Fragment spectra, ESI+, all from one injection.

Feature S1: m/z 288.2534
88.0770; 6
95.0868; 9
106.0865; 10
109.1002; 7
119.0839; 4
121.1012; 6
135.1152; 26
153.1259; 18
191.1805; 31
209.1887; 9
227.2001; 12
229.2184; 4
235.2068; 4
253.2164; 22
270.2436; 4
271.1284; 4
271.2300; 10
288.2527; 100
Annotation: The ion is C16H34NO3+. (p = 0.95). Elutes at 0.9 min.
Annotated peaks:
  288.2527 C16H34NO3+ (precursor)
  270.2436 C16H32NO2+ loss of H2O
  253.2164 C16H29O2+ loss of H2O + NH3
  235.2068 C16H27O+ loss of 2 H2O + NH3
  227.2001 C14H27O2+ loss of C2H7NO
  209.1887 C14H25O+ loss of C2H9NO2
  191.1805 C14H23+ loss of C2H11NO3
  153.1259 C10H17O+
  121.1012 C9H13+
  109.1002 C8H13+
  95.0868 C7H11+

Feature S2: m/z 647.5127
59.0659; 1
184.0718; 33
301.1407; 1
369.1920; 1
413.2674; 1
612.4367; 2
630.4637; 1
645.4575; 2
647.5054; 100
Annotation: SM 30:1;O2, C35H71N2O6P, [M+H]+; sphingomyelin by its class-specific fragments. Elutes at 4.4 min.
Annotated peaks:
  647.5054 C35H72N2O6P+ (precursor)
  184.0718 C5H15NO4P+

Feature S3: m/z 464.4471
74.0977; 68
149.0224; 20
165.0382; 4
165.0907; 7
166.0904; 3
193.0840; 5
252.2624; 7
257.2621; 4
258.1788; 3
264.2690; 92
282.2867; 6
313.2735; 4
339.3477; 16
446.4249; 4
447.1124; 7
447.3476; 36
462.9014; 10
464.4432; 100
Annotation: The ion is C30H58NO2+. This ion alone may not settle the call. (p = 0.98). Elutes at 5.5 min.
Annotated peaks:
  464.4432 C30H58NO2+ (precursor)
  264.2690 C18H34N+
  165.0907 C10H13O2+
  74.0977 C4H12N+

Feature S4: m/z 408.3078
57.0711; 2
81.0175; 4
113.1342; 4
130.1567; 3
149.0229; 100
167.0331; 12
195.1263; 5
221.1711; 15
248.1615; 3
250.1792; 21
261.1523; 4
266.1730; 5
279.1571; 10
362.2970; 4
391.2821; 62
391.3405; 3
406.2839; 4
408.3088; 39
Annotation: The ion is C24H42NO4+. Class: Benzene and substituted derivatives. (p = 0.99). Elutes at 3.0 min.
Annotated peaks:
  408.3088 C24H42NO4+ (precursor)
  391.2821 C24H39O4+ loss of NH3
  279.1571 C16H23O4+
  266.1730 C15H24NO3+
  250.1792 C15H24NO2+
  167.0331 C8H7O4+
  149.0229 C8H5O3+

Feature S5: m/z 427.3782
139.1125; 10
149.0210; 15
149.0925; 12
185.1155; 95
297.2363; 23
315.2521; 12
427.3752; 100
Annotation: Ion C26H51O4+, likely [M+H]+ of C26H50O4; structure open. (p = 0.97). Elutes at 5.5 min.
Annotated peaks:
  427.3752 C26H51O4+ (precursor)
  315.2521 C18H35O4+
  185.1155 C10H17O3+
  139.1125 C9H15O+
Candidates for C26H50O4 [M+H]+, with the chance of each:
  Dioctyl sebacate, CCCCCCCCOC(=O)CCCCCCCCC(=O)OCCCCCCCC: 30%
  bis (2ethylhexyl) sebacate, CCCCC(CC)COC(=O)CCCCCCCCC(=O)OCC(CC)CCCC: 14%
  bis(6-methylheptyl) decanedioate, CC(C)CCCCCOC(=O)CCCCCCCCC(=O)OCCCCCC(C)C: 4%
  other: 52%

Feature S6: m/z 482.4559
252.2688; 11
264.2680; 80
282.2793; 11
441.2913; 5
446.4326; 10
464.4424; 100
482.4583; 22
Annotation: ceramide; Cer 18:1;O2/12:0; C30H59NO3; [M+H]+. Elutes at 5.5 min.
Annotated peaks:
  482.4583 C30H60NO3+ (precursor)
  464.4424 C30H58NO2+ loss of H2O
  446.4326 C30H56NO+ loss of 2 H2O
  282.2793 C18H36NO+
  264.2680 C18H34N+
  252.2688 C17H34N+

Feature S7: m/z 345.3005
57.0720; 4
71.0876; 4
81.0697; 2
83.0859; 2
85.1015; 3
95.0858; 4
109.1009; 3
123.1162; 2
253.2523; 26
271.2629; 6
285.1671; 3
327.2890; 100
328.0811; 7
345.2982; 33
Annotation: The ion is C20H41O4+. (p = 1.00). Elutes at 3.1 min.
Annotated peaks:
  345.2982 C20H41O4+ (precursor)
  327.2890 C20H39O3+ loss of H2O
  271.2629 C17H35O2+ loss of C3H6O2
  253.2523 C17H33O+ loss of C3H8O3
  95.0858 C7H11+

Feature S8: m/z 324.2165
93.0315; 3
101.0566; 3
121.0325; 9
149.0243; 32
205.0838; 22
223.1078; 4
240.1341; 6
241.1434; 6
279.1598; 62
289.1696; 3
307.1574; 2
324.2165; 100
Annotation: The ion is C18H30NO4+. (p = 0.91). Elutes at 2.2 min.
Annotated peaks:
  324.2165 C18H30NO4+ (precursor)
  279.1598 C16H23O4+ loss of C2H7N
  241.1434 C13H21O4+ loss of C5H9N
  149.0243 C8H5O3+

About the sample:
Sample: method: positive mode QTOF lipidomics; run type: standard; material: lipid standard mixture
Project: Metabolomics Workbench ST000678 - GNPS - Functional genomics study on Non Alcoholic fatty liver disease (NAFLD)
